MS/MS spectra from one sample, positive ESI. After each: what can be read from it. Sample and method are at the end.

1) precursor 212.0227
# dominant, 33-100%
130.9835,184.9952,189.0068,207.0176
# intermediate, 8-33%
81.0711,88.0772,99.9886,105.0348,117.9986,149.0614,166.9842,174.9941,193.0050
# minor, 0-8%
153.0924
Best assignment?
No annotation. tR 0.8 min.

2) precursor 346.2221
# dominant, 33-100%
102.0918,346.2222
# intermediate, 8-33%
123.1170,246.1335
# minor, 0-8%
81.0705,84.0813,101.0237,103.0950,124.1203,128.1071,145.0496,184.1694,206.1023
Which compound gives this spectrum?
Likely formula C17H31NO6 ([M+H]+, ion C17H32NO6+). Estimated probability 0.98. tR 0.8 min.
Chance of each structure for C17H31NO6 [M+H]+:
CC1(C)CC(OC(=O)CCC(=O)OCCO)CC(C)(C)N1CCO (in silico) 16%
CC1(C)CC(OCCOC(=O)CCC(=O)O)CC(C)(C)N1CCO (in silico) 5%
other 79%
Fragment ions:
m/z 81.0705 C6H9+
m/z 84.0813 C5H10N+
m/z 102.0918 C5H12NO+
m/z 145.0496 C6H9O4+
m/z 246.1335 C11H20NO5+
m/z 346.2222 precursor

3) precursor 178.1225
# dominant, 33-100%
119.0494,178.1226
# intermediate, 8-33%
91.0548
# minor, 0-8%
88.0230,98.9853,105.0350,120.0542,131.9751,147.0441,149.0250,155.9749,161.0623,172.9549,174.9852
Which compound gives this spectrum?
Ion formula C11H16NO+; adduct and structure open. Estimated probability 1.00. tR 0.8 min.
Fragment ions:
m/z 91.0548 C7H7+ (loss of C4H9NO)
m/z 119.0494 C8H7O+ (loss of C3H9N)
m/z 178.1226 precursor

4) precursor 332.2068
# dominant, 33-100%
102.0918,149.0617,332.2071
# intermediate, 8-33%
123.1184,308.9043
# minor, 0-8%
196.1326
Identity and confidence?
No annotation. tR 0.8 min.

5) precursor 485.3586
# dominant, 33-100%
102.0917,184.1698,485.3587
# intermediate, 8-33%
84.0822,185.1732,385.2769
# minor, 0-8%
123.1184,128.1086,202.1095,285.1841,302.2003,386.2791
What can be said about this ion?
Likely formula C26H48N2O6 ([M+H]+, ion C26H49N2O6+). Estimated probability 0.96. tR 0.8 min.
Chance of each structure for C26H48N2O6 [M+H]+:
CC1(C)CC(OC(=O)CCC(=O)OC2CC(C)(C)N(CCO)C(C)(C)C2)CC(C)(C)N1CCO 49%
CCON1C(C)(C)CC(OC(=O)CCC(=O)OC2CC(C)(C)N(OCC)C(C)(C)C2)CC1(C)C 5%
other 46%
Fragment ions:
m/z 102.0917 C5H12NO+
m/z 184.1698 C11H22NO+
m/z 485.3587 precursor

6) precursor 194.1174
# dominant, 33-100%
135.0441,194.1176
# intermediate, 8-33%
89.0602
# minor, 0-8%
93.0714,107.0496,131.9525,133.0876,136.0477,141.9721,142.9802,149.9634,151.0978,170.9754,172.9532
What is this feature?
Ion formula C11H16NO2+; adduct and structure open. Estimated probability 0.99. tR 0.9 min.
Fragment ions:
m/z 107.0496 C7H7O+ (loss of C4H9NO)
m/z 135.0441 C8H7O2+ (loss of C3H9N)
m/z 194.1176 precursor

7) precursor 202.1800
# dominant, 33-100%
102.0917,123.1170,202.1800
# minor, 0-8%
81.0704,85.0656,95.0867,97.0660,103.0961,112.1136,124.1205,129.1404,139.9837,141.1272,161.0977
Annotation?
Ion formula C11H24NO2+; adduct and structure open. Estimated probability 1.00. tR 0.9 min.
Chance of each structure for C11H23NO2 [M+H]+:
4-Hydroxy-1-(2-hydroxyethyl)-2,2,6,6-tetramethylpiperidine, CC1(C)CC(O)CC(C)(C)N1CCO 32%
other 68%
Fragment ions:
m/z 81.0704 C6H9+
m/z 85.0656 C5H9O+
m/z 102.0917 C5H12NO+
m/z 141.1272 C9H17O+ (loss of C2H7NO)
m/z 202.1800 precursor

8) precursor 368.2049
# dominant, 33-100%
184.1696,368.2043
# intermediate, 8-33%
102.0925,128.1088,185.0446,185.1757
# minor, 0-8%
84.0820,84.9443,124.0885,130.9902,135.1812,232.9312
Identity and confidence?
Likely formula C17H31NO6 ([M+Na]+, ion C17H31NNaO6+). This ion alone may not settle the call. Estimated probability 0.90. tR 0.9 min.
Fragment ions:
m/z 102.0925 C5H12NO+
m/z 184.1696 C11H22NO+
m/z 185.0446 C8H9O5+
m/z 368.2043 precursor

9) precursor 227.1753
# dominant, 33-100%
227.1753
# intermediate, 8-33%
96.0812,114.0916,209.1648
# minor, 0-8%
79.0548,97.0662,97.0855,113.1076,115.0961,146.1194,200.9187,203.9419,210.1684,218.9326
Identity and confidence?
Ion formula C12H23N2O2+; adduct and structure open. Estimated probability 0.99. tR 0.9 min.
Fragment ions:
m/z 79.0548 C6H7+
m/z 96.0812 C6H10N+
m/z 113.1076 C6H13N2+
m/z 114.0916 C6H12NO+
m/z 209.1648 C12H21N2O+ (loss of H2O)
m/z 227.1753 precursor

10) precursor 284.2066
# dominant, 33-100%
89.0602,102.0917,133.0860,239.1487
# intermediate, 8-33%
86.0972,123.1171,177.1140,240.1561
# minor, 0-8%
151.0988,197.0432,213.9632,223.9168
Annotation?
Ion formula C12H30NO6+; adduct and structure open. Estimated probability 0.94. tR 0.9 min.
Fragment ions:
m/z 89.0602 C4H9O2+
m/z 133.0860 C6H13O3+
m/z 239.1487 C10H23O6+ (loss of C2H7N)

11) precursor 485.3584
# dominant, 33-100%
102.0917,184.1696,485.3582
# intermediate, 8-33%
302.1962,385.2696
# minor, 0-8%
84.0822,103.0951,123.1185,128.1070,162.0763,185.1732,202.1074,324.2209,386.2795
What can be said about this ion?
Likely formula C26H48N2O6 ([M+H]+, ion C26H49N2O6+). Estimated probability 0.97. tR 0.9 min.
Chance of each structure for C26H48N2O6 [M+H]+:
CC1(C)CC(OC(=O)CCC(=O)OC2CC(C)(C)N(CCO)C(C)(C)C2)CC(C)(C)N1CCO 49%
CCON1C(C)(C)CC(OC(=O)CCC(=O)OC2CC(C)(C)N(OCC)C(C)(C)C2)CC1(C)C 5%
other 46%
Fragment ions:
m/z 102.0917 C5H12NO+
m/z 128.1070 C7H14NO+
m/z 162.0763 C6H12NO4+
m/z 184.1696 C11H22NO+
m/z 202.1074 C9H16NO4+
m/z 302.1962 C15H28NO5+
m/z 385.2696 C20H37N2O5+
m/z 485.3582 precursor

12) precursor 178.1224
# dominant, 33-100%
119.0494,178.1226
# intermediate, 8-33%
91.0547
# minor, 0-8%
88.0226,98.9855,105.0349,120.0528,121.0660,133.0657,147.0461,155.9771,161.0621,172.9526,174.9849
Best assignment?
Ion formula C11H16NO+; adduct and structure open. Estimated probability 1.00. tR 0.9 min.
Fragment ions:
m/z 91.0547 C7H7+ (loss of C4H9NO)
m/z 119.0494 C8H7O+ (loss of C3H9N)
m/z 121.0660 C8H9O+ (loss of C3H7N)
m/z 178.1226 precursor

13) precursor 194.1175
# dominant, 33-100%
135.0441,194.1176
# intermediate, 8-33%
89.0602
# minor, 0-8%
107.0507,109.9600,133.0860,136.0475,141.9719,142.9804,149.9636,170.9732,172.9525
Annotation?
Ion formula C11H16NO2+; adduct and structure open. Estimated probability 0.99. tR 1.0 min.
Fragment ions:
m/z 135.0441 C8H7O2+ (loss of C3H9N)
m/z 194.1176 precursor

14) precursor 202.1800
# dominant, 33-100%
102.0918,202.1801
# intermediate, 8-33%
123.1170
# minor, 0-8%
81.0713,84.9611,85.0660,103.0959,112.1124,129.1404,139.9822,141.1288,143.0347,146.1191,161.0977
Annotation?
Ion formula C11H24NO2+; adduct and structure open. Estimated probability 1.00. tR 1.0 min.
Chance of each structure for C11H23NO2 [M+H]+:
4-Hydroxy-1-(2-hydroxyethyl)-2,2,6,6-tetramethylpiperidine, CC1(C)CC(O)CC(C)(C)N1CCO 33%
other 67%
Fragment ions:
m/z 102.0918 C5H12NO+
m/z 112.1124 C7H14N+ (loss of C4H10O2)
m/z 202.1801 precursor

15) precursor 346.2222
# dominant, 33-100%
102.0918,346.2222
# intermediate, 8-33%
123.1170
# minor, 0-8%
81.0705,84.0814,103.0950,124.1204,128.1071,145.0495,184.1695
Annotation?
Likely formula C17H31NO6 ([M+H]+, ion C17H32NO6+). Estimated probability 0.99. tR 1.0 min.
Chance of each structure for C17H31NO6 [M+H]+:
CC1(C)CC(OC(=O)CCC(=O)OCCO)CC(C)(C)N1CCO (in silico) 16%
CC1(C)CC(OCCOC(=O)CCC(=O)O)CC(C)(C)N1CCO (in silico) 5%
other 79%
Fragment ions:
m/z 81.0705 C6H9+
m/z 102.0918 C5H12NO+
m/z 128.1071 C7H14NO+
m/z 145.0495 C6H9O4+
m/z 346.2222 precursor

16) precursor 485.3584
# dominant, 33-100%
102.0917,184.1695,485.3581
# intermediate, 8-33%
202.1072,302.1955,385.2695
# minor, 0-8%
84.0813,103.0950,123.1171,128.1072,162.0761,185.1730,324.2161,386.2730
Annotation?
Likely formula C26H48N2O6 ([M+H]+, ion C26H49N2O6+). Estimated probability 0.97. tR 1.0 min.
Chance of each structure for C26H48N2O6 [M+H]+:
CC1(C)CC(OC(=O)CCC(=O)OC2CC(C)(C)N(CCO)C(C)(C)C2)CC(C)(C)N1CCO 49%
CCON1C(C)(C)CC(OC(=O)CCC(=O)OC2CC(C)(C)N(OCC)C(C)(C)C2)CC1(C)C 5%
other 46%
Fragment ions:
m/z 84.0813 C5H10N+
m/z 102.0917 C5H12NO+
m/z 128.1072 C7H14NO+
m/z 184.1695 C11H22NO+
m/z 202.1072 C9H16NO4+
m/z 385.2695 C20H37N2O5+
m/z 485.3581 precursor

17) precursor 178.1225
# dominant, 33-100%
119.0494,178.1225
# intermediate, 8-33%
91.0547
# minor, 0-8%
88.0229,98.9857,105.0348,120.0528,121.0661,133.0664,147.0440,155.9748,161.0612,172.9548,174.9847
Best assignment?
Ion formula C11H16NO+; adduct and structure open. Estimated probability 1.00. tR 1.0 min.
Fragment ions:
m/z 91.0547 C7H7+ (loss of C4H9NO)
m/z 105.0348 C7H5O+ (loss of C4H11N)
m/z 119.0494 C8H7O+ (loss of C3H9N)
m/z 178.1225 precursor

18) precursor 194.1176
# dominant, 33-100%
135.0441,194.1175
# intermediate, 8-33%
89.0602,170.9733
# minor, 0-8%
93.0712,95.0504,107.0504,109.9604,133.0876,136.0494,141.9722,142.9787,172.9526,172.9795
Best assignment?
Ion formula C11H16NO2+; adduct and structure open. Estimated probability 0.99. tR 1.0 min.
Fragment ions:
m/z 107.0504 C7H7O+ (loss of C4H9NO)
m/z 135.0441 C8H7O2+ (loss of C3H9N)
m/z 194.1175 precursor

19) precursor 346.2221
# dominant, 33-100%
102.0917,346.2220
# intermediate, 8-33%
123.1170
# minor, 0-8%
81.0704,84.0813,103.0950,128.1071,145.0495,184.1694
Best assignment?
Likely formula C17H31NO6 ([M+H]+, ion C17H32NO6+). Estimated probability 0.99. tR 1.1 min.
Chance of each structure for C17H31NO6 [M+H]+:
CC1(C)CC(OC(=O)CCC(=O)OCCO)CC(C)(C)N1CCO (in silico) 16%
CC1(C)CC(OCCOC(=O)CCC(=O)O)CC(C)(C)N1CCO (in silico) 5%
other 79%
Fragment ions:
m/z 81.0704 C6H9+
m/z 102.0917 C5H12NO+
m/z 145.0495 C6H9O4+
m/z 346.2220 precursor

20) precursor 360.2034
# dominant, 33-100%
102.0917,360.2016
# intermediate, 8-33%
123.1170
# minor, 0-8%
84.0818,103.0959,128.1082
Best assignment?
Likely formula C17H29NO7 ([M+H]+, ion C17H30NO7+). Estimated probability 0.92. tR 1.1 min.
Chance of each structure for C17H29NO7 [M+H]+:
CC1(C)CC(OC(=O)CC(CC(=O)O)C(=O)O)CC(C)(C)N1CCO (in silico) 13%
other 87%
Fragment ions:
m/z 102.0917 C5H12NO+
m/z 128.1082 C7H14NO+
m/z 360.2016 precursor

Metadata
Listed for the study as a whole: Homo sapiens, environmental samples
MS platform: Orbitrap (Q-Exactive)
Preparation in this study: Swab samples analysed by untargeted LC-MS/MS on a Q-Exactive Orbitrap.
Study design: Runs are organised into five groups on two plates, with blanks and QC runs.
This injection: material: swab
